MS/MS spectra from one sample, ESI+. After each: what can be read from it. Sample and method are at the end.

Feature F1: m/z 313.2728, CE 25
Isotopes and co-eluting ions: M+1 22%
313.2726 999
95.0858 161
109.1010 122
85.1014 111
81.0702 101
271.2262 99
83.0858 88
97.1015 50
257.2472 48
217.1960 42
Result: The ion is C19H37O3+. Possibly formed in the source. Elutes at 21.1 min.
Peak formulas, by exact mass: m/z 81.0702 C6H9+ | m/z 83.0858 C6H11+ | m/z 85.1014 C6H13+ | m/z 95.0858 C7H11+ | m/z 97.1015 C7H13+ | m/z 109.1010 C8H13+ | m/z 217.1960 C16H25+ loss of C3H12O3 | m/z 257.2472 C16H33O2+ loss of C3H4O | m/z 271.2262 C16H31O3+ loss of C3H6 | m/z 313.2726 precursor

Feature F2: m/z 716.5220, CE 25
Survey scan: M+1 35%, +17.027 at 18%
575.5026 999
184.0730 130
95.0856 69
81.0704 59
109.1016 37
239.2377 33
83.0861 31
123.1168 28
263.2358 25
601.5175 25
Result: The ion is C39H75NO8P+. Likely class: Glycerophospholipids. Elutes at 21.1 min.
Peak formulas, by exact mass: m/z 81.0704 C6H9+ | m/z 95.0856 C7H11+ | m/z 184.0730 C5H15NO4P+ | m/z 575.5026 C37H67O4+

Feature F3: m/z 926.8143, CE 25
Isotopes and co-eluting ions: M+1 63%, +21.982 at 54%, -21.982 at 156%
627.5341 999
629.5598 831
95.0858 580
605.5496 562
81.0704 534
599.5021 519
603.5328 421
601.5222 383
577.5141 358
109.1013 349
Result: The ion is C59H108NO6+. Elutes at 21.1 min.
Peak formulas, by exact mass: m/z 81.0704 C6H9+ | m/z 95.0858 C7H11+ | m/z 109.1013 C8H13+ | m/z 599.5021 C39H67O4+ | m/z 601.5222 C39H69O4+ | m/z 605.5496 C39H73O4+ | m/z 627.5341 C41H71O4+

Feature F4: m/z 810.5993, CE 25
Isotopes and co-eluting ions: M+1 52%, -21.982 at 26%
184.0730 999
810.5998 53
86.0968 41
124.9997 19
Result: Ion C46H85NO8P+, likely [M+H]+ of C46H84NO8P; structure open. Elutes at 21.1 min.
Peak formulas, by exact mass: m/z 86.0968 C5H12N+ | m/z 184.0730 C5H15NO4P+ | m/z 810.5998 precursor

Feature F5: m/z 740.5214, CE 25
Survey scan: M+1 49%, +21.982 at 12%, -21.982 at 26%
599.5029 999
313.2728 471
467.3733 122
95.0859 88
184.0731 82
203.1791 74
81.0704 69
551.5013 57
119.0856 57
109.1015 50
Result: The ion is C41H75NO8P+. Elutes at 21.1 min.
Peak formulas, by exact mass: m/z 81.0704 C6H9+ | m/z 95.0859 C7H11+ | m/z 109.1015 C8H13+ | m/z 119.0856 C9H11+ | m/z 184.0731 C5H15NO4P+ | m/z 203.1791 C15H23+ | m/z 467.3733 C28H51O5+ | m/z 599.5029 C39H67O4+

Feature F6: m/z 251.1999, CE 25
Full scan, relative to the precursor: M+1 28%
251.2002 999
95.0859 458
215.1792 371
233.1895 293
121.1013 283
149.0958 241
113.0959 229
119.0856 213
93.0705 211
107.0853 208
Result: The ion is C16H27O2+. Elutes at 21.0 min.
Peak formulas, by exact mass: m/z 93.0705 C7H9+ | m/z 95.0859 C7H11+ | m/z 107.0853 C8H11+ | m/z 113.0959 C7H13O+ | m/z 119.0856 C9H11+ | m/z 121.1013 C9H13+ | m/z 149.0958 C10H13O+ | m/z 215.1792 C16H23+ loss of 2 H2O | m/z 233.1895 C16H25O+ loss of H2O | m/z 251.2002 precursor

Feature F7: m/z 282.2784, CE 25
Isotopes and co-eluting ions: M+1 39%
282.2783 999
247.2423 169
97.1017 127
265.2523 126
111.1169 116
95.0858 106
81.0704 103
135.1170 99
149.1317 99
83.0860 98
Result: [M+H]+ of C18H35NO. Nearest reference: FA 18:1 amide; the fit is partial. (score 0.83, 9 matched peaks). Elutes at 21.2 min.
Peak formulas, by exact mass: m/z 83.0860 C6H11+ | m/z 95.0858 C7H11+ | m/z 97.1017 C7H13+ | m/z 111.1169 C8H15+ | m/z 135.1170 C10H15+ | m/z 247.2423 C18H31+ loss of H2O + NH3 | m/z 265.2523 C18H33O+ loss of NH3 | m/z 282.2783 precursor

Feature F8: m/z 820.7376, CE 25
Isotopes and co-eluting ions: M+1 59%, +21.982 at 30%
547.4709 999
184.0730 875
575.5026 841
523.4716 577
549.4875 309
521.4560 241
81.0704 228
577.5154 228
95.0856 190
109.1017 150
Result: Level 3: TG 48:2 | C51H94O6 | [M+NH4]+. Sum composition; the individual chains are not resolved. Elutes at 21.2 min.
Peak formulas, by exact mass: m/z 81.0704 C6H9+ | m/z 95.0856 C7H11+ | m/z 109.1017 C8H13+ | m/z 521.4560 C33H61O4+ | m/z 523.4716 C33H63O4+ | m/z 547.4709 C35H63O4+ | m/z 549.4875 C35H65O4+ | m/z 575.5026 C37H67O4+

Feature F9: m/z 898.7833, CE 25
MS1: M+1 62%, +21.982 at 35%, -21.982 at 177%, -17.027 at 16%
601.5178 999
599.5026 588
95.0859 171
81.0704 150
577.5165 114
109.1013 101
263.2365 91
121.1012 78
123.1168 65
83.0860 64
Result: Lipid: TG 54:5 (C57H100O6, [M+NH4]+). Elutes at 21.2 min.
Peak formulas, by exact mass: m/z 81.0704 C6H9+ | m/z 83.0860 C6H11+ | m/z 95.0859 C7H11+ | m/z 109.1013 C8H13+ | m/z 121.1012 C9H13+ | m/z 123.1168 C9H15+ | m/z 263.2365 C18H31O+ | m/z 599.5026 C39H67O4+ | m/z 601.5178 C39H69O4+

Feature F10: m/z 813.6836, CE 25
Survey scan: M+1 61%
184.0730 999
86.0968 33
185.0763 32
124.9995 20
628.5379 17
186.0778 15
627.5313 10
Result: [M+H]+ of SM 42:2;O2, C47H93N2O6P (rule-based lipid annotation). Elutes at 21.2 min.
Peak formulas, by exact mass: m/z 184.0730 C5H15NO4P+

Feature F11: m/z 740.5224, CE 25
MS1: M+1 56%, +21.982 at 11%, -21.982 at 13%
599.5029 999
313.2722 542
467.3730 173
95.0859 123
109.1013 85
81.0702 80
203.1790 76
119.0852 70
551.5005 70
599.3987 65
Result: The ion is C41H75NO8P+. Elutes at 21.2 min.
Peak formulas, by exact mass: m/z 81.0702 C6H9+ | m/z 95.0859 C7H11+ | m/z 109.1013 C8H13+ | m/z 119.0852 C9H11+ | m/z 203.1790 C15H23+ | m/z 467.3730 C28H51O5+ | m/z 599.5029 C39H67O4+

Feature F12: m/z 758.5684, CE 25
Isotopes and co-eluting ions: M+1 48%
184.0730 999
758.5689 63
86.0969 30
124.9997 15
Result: Lipid PC 34:2 (C42H80NO8P, [M+H]+); chains and positions are not fixed. Elutes at 21.1 min.
Peak formulas, by exact mass: m/z 184.0730 C5H15NO4P+ | m/z 758.5689 precursor

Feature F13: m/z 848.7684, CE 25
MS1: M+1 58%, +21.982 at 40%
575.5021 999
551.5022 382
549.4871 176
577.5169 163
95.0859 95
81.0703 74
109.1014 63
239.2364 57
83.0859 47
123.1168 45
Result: Level 3: TG 50:2 | C53H98O6 | [M+NH4]+. Sum composition; the individual chains are not resolved. Elutes at 21.2 min.
Peak formulas, by exact mass: m/z 81.0703 C6H9+ | m/z 83.0859 C6H11+ | m/z 95.0859 C7H11+ | m/z 109.1014 C8H13+ | m/z 123.1168 C9H15+ | m/z 239.2364 C16H31O+ | m/z 549.4871 C35H65O4+ | m/z 551.5022 C35H67O4+ | m/z 575.5021 C37H67O4+

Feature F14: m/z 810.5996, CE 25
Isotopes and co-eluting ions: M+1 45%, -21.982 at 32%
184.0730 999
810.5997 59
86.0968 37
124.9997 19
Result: Ion C46H85NO8P+, likely [M+H]+ of C46H84NO8P; structure open. Elutes at 21.2 min.
Peak formulas, by exact mass: m/z 184.0730 C5H15NO4P+ | m/z 810.5997 precursor

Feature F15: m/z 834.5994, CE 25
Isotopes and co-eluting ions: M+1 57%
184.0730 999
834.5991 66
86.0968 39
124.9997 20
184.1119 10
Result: Ion C48H85NO8P+, likely [M+H]+ of C48H84NO8P; structure open. Elutes at 21.1 min.
Peak formulas, by exact mass: m/z 184.0730 C5H15NO4P+ | m/z 834.5991 precursor

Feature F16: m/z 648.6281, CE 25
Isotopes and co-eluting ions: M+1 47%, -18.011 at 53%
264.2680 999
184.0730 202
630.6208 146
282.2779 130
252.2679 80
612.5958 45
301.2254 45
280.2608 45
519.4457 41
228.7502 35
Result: Cer 18:1;O2/24:1, C42H81NO3, [M+H]+; ceramide by its class-specific fragments. Elutes at 21.2 min.
Peak formulas, by exact mass: m/z 264.2680 C18H34N+ | m/z 630.6208 C42H80NO2+ loss of H2O

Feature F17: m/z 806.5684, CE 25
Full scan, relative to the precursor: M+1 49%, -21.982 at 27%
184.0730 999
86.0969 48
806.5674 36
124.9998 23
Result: Lipid PC 38:6 (C46H80NO8P, [M+H]+); chains and positions are not fixed. Elutes at 21.2 min.
Peak formulas, by exact mass: m/z 86.0969 C5H12N+ | m/z 184.0730 C5H15NO4P+ | m/z 806.5674 precursor

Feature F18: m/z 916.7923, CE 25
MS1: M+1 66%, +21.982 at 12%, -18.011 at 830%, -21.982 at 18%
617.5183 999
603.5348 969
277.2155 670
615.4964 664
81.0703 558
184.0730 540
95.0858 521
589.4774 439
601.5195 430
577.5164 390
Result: Level 4: C57H106NO7+. Elutes at 21.1 min.
Peak formulas, by exact mass: m/z 81.0703 C6H9+ | m/z 95.0858 C7H11+ | m/z 184.0730 C9H12O4+• | m/z 601.5195 C39H69O4+ | m/z 603.5348 C39H71O4+

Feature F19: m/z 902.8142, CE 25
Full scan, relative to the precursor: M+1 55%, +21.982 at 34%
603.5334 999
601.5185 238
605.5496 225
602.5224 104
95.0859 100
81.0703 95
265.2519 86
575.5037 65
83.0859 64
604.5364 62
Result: Lipid: TG 54:3 (C57H104O6, [M+NH4]+). Elutes at 21.2 min.
Peak formulas, by exact mass: m/z 81.0703 C6H9+ | m/z 83.0859 C6H11+ | m/z 95.0859 C7H11+ | m/z 575.5037 C37H67O4+ | m/z 601.5185 C39H69O4+ | m/z 603.5334 C39H71O4+ | m/z 605.5496 C39H73O4+

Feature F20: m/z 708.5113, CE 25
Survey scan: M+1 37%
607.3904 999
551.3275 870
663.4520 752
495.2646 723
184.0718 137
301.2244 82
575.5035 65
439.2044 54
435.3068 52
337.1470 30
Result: Not annotated. Elutes at 21.1 min.

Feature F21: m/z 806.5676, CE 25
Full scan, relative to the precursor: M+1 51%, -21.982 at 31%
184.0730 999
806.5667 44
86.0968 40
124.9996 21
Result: Lipid PC 38:6 (C46H80NO8P, [M+H]+); chains and positions are not fixed. Elutes at 21.0 min.
Peak formulas, by exact mass: m/z 86.0968 C5H12N+ | m/z 184.0730 C5H15NO4P+ | m/z 806.5667 precursor

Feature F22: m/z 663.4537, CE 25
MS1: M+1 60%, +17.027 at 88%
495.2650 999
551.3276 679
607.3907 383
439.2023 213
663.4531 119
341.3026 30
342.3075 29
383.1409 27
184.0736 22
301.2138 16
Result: [M+H]+, C42H63O4P, c1(OP(=O)(Oc2ccc(C(C)(C)C)cc2C(C)(C)C)Oc2ccc(C(C)(C)C)cc2C(C)(C)C)ccc(C(C)(C)C)cc1C(C)(C)C, Tris(2,4-di-tert-butylphenyl)phosphate [level 2]. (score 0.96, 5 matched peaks). Elutes at 21.3 min.
Peak formulas, by exact mass: m/z 383.1409 C22H24O4P+ | m/z 439.2023 C26H32O4P+ | m/z 495.2650 C30H40O4P+ | m/z 551.3276 C34H48O4P+ | m/z 607.3907 C38H56O4P+ loss of C4H8 | m/z 663.4531 precursor

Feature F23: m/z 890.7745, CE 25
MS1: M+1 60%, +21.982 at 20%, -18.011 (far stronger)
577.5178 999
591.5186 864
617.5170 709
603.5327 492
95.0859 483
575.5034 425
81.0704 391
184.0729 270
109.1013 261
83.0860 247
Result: Formula only (level 4): ion C55H104NO7+; adduct uncertain. Elutes at 21.1 min.
Peak formulas, by exact mass: m/z 81.0704 C6H9+ | m/z 83.0860 C6H11+ | m/z 95.0859 C7H11+ | m/z 109.1013 C8H13+ | m/z 184.0729 C9H12O4+• | m/z 575.5034 C37H67O4+ | m/z 577.5178 C37H69O4+ | m/z 591.5186 C34H71O7+ | m/z 617.5170 C39H69O5+

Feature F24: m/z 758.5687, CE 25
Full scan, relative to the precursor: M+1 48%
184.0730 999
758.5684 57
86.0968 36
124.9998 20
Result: Lipid PC 34:2 (C42H80NO8P, [M+H]+); chains and positions are not fixed. Elutes at 21.2 min.
Peak formulas, by exact mass: m/z 184.0730 C5H15NO4P+ | m/z 758.5684 precursor

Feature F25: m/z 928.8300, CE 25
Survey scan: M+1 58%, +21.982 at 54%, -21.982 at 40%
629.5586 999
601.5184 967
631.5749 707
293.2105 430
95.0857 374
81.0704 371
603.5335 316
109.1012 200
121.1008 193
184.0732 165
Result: The ion is C59H110NO6+. Elutes at 21.2 min.
Peak formulas, by exact mass: m/z 81.0704 C6H9+ | m/z 95.0857 C7H11+ | m/z 109.1012 C8H13+ | m/z 121.1008 C9H13+ | m/z 184.0732 C9H12O4+• | m/z 293.2105 C18H29O3+ | m/z 601.5184 C39H69O4+ | m/z 603.5335 C39H71O4+

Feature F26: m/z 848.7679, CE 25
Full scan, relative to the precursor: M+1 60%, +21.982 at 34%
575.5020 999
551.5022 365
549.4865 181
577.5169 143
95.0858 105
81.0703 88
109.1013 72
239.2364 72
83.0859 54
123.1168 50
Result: [M+NH4]+ of TG 50:2, C53H98O6 (rule-based lipid annotation). Elutes at 21.0 min.
Peak formulas, by exact mass: m/z 81.0703 C6H9+ | m/z 83.0859 C6H11+ | m/z 95.0858 C7H11+ | m/z 109.1013 C8H13+ | m/z 123.1168 C9H15+ | m/z 239.2364 C16H31O+ | m/z 551.5022 C35H67O4+

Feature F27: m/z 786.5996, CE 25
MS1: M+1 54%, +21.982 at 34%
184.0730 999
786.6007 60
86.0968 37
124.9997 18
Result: The ion is C44H85NO8P+. Elutes at 21.2 min.
Peak formulas, by exact mass: m/z 184.0730 C5H15NO4P+ | m/z 786.6007 precursor

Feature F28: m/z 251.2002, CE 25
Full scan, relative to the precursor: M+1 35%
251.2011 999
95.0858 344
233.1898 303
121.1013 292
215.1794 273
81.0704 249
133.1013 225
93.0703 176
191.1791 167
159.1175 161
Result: The ion is C16H27O2+. Elutes at 21.2 min.
Peak formulas, by exact mass: m/z 81.0704 C6H9+ | m/z 93.0703 C7H9+ | m/z 95.0858 C7H11+ | m/z 121.1013 C9H13+ | m/z 133.1013 C10H13+ | m/z 191.1791 C14H23+ loss of C2H4O2 | m/z 215.1794 C16H23+ loss of 2 H2O | m/z 233.1898 C16H25O+ loss of H2O | m/z 251.2011 precursor

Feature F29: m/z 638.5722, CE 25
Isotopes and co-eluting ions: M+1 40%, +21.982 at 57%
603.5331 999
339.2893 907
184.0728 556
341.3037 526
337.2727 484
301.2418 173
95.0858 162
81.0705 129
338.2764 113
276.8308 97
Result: DG 36:2, C39H72O5, [M+NH4]+; diacylglycerol by its class-specific fragments. Sum composition; the individual chains are not resolved. Elutes at 21.1 min.
Peak formulas, by exact mass: m/z 81.0705 C6H9+ | m/z 95.0858 C7H11+ | m/z 301.2418 C20H31NO+• | m/z 339.2893 C21H39O3+

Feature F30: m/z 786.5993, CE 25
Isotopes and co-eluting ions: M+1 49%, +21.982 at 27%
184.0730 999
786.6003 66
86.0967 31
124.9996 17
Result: The ion is C44H85NO8P+. Elutes at 21.1 min.
Peak formulas, by exact mass: m/z 184.0730 C5H15NO4P+ | m/z 786.6003 precursor

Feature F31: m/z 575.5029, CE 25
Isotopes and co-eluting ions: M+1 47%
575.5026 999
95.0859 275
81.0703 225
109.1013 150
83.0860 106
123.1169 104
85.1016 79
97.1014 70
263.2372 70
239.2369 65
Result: The ion is C37H67O4+. Elutes at 21.1 min.
Peak formulas, by exact mass: m/z 81.0703 C6H9+ | m/z 83.0860 C6H11+ | m/z 85.1016 C6H13+ | m/z 95.0859 C7H11+ | m/z 97.1014 C7H13+ | m/z 109.1013 C8H13+ | m/z 123.1169 C9H15+ | m/z 239.2369 C16H31O+ | m/z 263.2372 C18H31O+ | m/z 575.5026 precursor

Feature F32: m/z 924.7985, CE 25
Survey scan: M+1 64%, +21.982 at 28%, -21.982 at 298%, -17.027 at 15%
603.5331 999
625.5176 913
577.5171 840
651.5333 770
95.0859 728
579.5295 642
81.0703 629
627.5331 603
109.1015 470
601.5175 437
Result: triacylglycerol; TG 56:6; C59H102O6; [M+NH4]+. Sum composition; the individual chains are not resolved. Elutes at 21.2 min.
Peak formulas, by exact mass: m/z 81.0703 C6H9+ | m/z 95.0859 C7H11+ | m/z 109.1015 C8H13+ | m/z 651.5333 C43H71O4+

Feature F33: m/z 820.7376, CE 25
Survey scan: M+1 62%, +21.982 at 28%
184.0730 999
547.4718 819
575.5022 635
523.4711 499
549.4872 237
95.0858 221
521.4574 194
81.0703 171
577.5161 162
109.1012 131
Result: Level 3: TG 48:2 | C51H94O6 | [M+NH4]+. Elutes at 21.1 min.
Peak formulas, by exact mass: m/z 81.0703 C6H9+ | m/z 95.0858 C7H11+ | m/z 109.1012 C8H13+ | m/z 521.4574 C33H61O4+ | m/z 523.4711 C33H63O4+ | m/z 547.4718 C35H63O4+ | m/z 549.4872 C35H65O4+ | m/z 575.5022 C37H67O4+

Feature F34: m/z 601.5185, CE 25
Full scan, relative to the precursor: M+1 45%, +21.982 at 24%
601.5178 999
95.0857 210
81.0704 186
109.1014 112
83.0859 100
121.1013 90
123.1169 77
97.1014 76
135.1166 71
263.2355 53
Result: The ion is C39H69O4+. Elutes at 21.1 min.
Peak formulas, by exact mass: m/z 81.0704 C6H9+ | m/z 83.0859 C6H11+ | m/z 95.0857 C7H11+ | m/z 97.1014 C7H13+ | m/z 109.1014 C8H13+ | m/z 121.1013 C9H13+ | m/z 123.1169 C9H15+ | m/z 135.1166 C10H15+ | m/z 601.5178 precursor

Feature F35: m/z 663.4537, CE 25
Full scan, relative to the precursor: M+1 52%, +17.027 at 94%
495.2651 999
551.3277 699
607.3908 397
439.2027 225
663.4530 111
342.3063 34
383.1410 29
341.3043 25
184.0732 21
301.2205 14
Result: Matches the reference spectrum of Tris(2,4-di-tert-butylphenyl)phosphate. Formula C42H63O4P, ion [M+H]+, structure CC(C)(C)c1ccc(OP(=O)(Oc2ccc(C(C)(C)C)cc2C(C)(C)C)Oc2ccc(C(C)(C)C)cc2C(C)(C)C)c(C(C)(C)C)c1. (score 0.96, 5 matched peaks). Elutes at 21.1 min.
Peak formulas, by exact mass: m/z 383.1410 C22H24O4P+ | m/z 439.2027 C26H32O4P+ | m/z 495.2651 C30H40O4P+ | m/z 551.3277 C34H48O4P+ | m/z 607.3908 C38H56O4P+ loss of C4H8 | m/z 663.4530 precursor

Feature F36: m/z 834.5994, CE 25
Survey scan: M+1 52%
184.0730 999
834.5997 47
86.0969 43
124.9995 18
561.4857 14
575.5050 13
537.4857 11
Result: phosphatidylcholine; PC 40:6; C48H84NO8P; [M+H]+. Elutes at 21.2 min.
Peak formulas, by exact mass: m/z 86.0969 C5H12N+ | m/z 184.0730 C5H15NO4P+ | m/z 834.5997 precursor

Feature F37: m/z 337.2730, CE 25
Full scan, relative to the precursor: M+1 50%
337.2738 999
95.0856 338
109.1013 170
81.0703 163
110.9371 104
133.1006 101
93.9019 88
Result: The ion is C21H37O3+. Possibly formed in the source. Elutes at 21.2 min.
Peak formulas, by exact mass: m/z 81.0703 C6H9+ | m/z 95.0856 C7H11+ | m/z 109.1013 C8H13+ | m/z 133.1006 C10H13+ | m/z 337.2738 precursor

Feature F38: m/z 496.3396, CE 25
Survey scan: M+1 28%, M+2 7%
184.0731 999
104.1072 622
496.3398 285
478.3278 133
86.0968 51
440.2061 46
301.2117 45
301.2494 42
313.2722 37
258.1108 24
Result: Fragments are those of a lysophosphatidylcholine. Mass fits LPC 16:0, C24H50NO7P, as [M+H]+. Elutes at 21.1 min.
Peak formulas, by exact mass: m/z 86.0968 C5H12N+ | m/z 104.1072 C5H14NO+ | m/z 184.0731 C5H15NO4P+ | m/z 496.3398 precursor

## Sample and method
MS platform: Thermo Q Exactive Plus Orbitrap
Run type: pooled QC
Method: positive mode, reversed phase C18
This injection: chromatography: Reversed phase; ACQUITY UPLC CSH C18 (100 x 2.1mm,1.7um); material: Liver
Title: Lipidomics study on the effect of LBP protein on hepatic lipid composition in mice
